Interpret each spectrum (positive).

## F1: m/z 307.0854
241.1072[999] C13H13N4O+ (loss of H2O2S)
204.0434[962] C6H10N3O3S+
307.0860[628] precursor
213.1142[376] C12H13N4+ (loss of CH2O3S)
186.0324[326] C6H8N3O2S+
184.0057[215] C7H6NO3S+
242.1132[207]
206.0466[107]
271.0468[106]
247.1184[101] C12H15N4O2+ (loss of COS)
Assignment: Ion C13H15N4O3S+, likely [M+H]+ of C13H14N4O3S; structure open. (p = 0.97). It comes off at 158 s.
Ranked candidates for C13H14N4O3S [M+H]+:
  Cc1cc(C)nc(NS(=O)(=O)c2ccc(NC=O)cc2)n1 (0.46)
  none of these (0.54)

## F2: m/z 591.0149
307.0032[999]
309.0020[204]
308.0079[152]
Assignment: Ion formula C20H18Cl2N8NaO4S2+; adduct and structure open. (p = 0.97). It comes off at 181 s.

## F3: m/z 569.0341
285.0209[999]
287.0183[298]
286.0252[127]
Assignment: Ion formula C20H19Cl2N8O4S2+; adduct and structure open. Likely class: Benzene and substituted derivatives. (p = 0.99). It comes off at 183 s.

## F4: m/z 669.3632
278.1892[999] C20H24N+
233.1339[172]
279.1952[123]
Assignment: Ion formula C42H50N2NaO4+; adduct and structure open. (p = 0.91). It comes off at 277 s.
Ranked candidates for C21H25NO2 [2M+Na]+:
  CN(C)CCCC1(OC=O)c2ccccc2CCc2ccccc21 (in silico) (0.15)
  none of these (0.85)

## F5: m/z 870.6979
184.0740[999] C5H15NO4P+
185.0796[217]
285.0135[166]
211.0900[145]
803.9928[139]
312.1939[119] C13H31NO5P+
193.0965[106]
753.4581[106]
452.0208[105]
551.4658[105] C34H63O5+
Assignment: Level 3: PC 42:2 | C50H96NO8P | [M+H]+. It comes off at 520 s.

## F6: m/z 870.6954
184.0729[999] C5H15NO4P+
575.5043[127] C37H67O4+
252.0874[121] C12H14NO5+
471.1481[103]
313.1825[99]
736.7066[94]
564.1801[87]
705.4529[87]
481.6908[84]
594.4312[84]
Assignment: Fragments are those of a phosphatidylcholine. Mass fits PC 42:2, C50H96NO8P, as [M+H]+. Only the total of carbons and double bonds is known. It comes off at 553 s.

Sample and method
MS platform: maXis
Sample: run type: standard; method: C18 reversed phase, ESI, maXis Q-TOF
Project: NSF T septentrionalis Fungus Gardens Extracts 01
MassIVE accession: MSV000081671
